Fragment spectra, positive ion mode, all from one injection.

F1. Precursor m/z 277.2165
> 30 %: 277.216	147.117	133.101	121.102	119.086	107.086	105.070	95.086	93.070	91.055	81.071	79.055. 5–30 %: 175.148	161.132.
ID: Ion formula C18H29O2+; adduct and structure open. Observed at 5.8 min.
Annotated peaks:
79.055: C6H7+
81.071: C6H9+
91.055: C7H7+
93.070: C7H9+
95.086: C7H11+
105.070: C8H9+
107.086: C8H11+
119.086: C9H11+
121.102: C9H13+
133.101: C10H13+
147.117: C11H15+
161.132: C12H17+
175.148: C13H19+
277.216: precursor

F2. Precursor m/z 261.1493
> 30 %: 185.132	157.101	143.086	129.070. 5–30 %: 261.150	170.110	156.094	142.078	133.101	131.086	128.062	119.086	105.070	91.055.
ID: Ion formula C16H21O3+; adduct and structure open. Observed at 5.9 min.
Annotated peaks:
91.055: C7H7+
105.070: C8H9+
119.086: C9H11+
128.062: C10H8+•
129.070: C10H9+
131.086: C10H11+
133.101: C10H13+
143.086: C11H11+
157.101: C12H13+
185.132: C14H17+ loss of C2H4O3
261.150: precursor

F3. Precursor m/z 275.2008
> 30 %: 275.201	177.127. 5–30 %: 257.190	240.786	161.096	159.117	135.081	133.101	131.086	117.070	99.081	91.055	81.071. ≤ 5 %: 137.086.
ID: Ion formula C18H27O2+; adduct and structure open. Observed at 6.0 min.
Annotated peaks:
81.071: C6H9+
91.055: C7H7+
99.081: C6H11O+
117.070: C9H9+
131.086: C10H11+
133.101: C10H13+
135.081: C9H11O+
159.117: C12H15+
161.096: C11H13O+
177.127: C12H17O+ loss of C6H10O
257.190: C18H25O+ loss of H2O
275.201: precursor

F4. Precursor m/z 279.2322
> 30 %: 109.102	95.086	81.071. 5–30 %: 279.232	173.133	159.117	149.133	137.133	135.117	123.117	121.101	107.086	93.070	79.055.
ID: [M+H]+ of FA 18:3, C18H30O2; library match, given at the level the spectrum supports. Class: fatty acid. Observed at 6.1 min.
Annotated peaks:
79.055: C6H7+
81.071: C6H9+
93.070: C7H9+
95.086: C7H11+
107.086: C8H11+
109.102: C8H13+
121.101: C9H13+
123.117: C9H15+
135.117: C10H15+
137.133: C10H17+
149.133: C11H17+
279.232: precursor

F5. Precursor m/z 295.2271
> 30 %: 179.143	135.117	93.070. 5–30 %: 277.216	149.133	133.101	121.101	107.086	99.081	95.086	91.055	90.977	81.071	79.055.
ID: Ion C18H31O3+, likely [M+H]+ of C18H30O3; structure open. Observed at 6.4 min.
Annotated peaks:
79.055: C6H7+
81.071: C6H9+
91.055: C7H7+
93.070: C7H9+
95.086: C7H11+
99.081: C6H11O+
107.086: C8H11+
121.101: C9H13+
133.101: C10H13+
135.117: C10H15+
149.133: C11H17+
179.143: C12H19O+

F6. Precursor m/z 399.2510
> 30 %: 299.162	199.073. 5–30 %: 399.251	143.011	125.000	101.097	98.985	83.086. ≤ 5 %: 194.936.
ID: Tri(butoxyethyl)phosphate, C18H39O7P, [M+H]+, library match (level 2). SMILES CCCCOCCOP(=O)(OCCOCCCC)OCCOCCCC. (Organic acids and derivatives > Organic phosphoric acids and derivatives). Observed at 6.4 min.
Annotated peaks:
83.086: C6H11+
98.985: H4O4P+
101.097: C6H13O+ (piece *CCOCCCC)
125.000: C2H6O4P+
143.011: C2H8O5P+
199.073: C6H16O5P+
399.251: precursor

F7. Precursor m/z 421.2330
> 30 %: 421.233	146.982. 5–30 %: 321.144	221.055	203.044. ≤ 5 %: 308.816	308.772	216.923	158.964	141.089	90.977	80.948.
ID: Ion C18H39NaO7P+, likely [M+Na]+ of C18H39O7P; structure open. Class: Organic phosphoric acids and derivatives. Observed at 6.4 min.
Annotated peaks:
141.089: C6H14NaO2+
146.982: C2H5NaO4P+
203.044: C6H13NaO4P+
221.055: C6H15NaO5P+
421.233: precursor
Candidates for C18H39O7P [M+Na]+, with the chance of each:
Tri(butoxyethyl)phosphate, CCCCOCCOP(=O)(OCCOCCCC)OCCOCCCC (17%)
other (83%)

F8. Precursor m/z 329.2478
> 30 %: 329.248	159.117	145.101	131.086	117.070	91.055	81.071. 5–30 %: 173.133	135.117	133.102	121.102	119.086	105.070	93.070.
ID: Ion formula C22H33O2+; adduct and structure open. Observed at 6.5 min.
Annotated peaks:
81.071: C6H9+
91.055: C7H7+
93.070: C7H9+
105.070: C8H9+
117.070: C9H9+
119.086: C9H11+
121.102: C9H13+
131.086: C10H11+
133.102: C10H13+
135.117: C10H15+
145.101: C11H13+
159.117: C12H15+
173.133: C13H17+
329.248: precursor

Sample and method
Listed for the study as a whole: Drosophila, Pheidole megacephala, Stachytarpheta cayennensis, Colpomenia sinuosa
Mass spectrometer: Q Exactive
Run details: material: insect; method: C18 reverse phase, positive mode, Q Exactive; extract: methanol-water (4:1); latitude and longitude as deposited: 21.64 N, 158.07 W
Study: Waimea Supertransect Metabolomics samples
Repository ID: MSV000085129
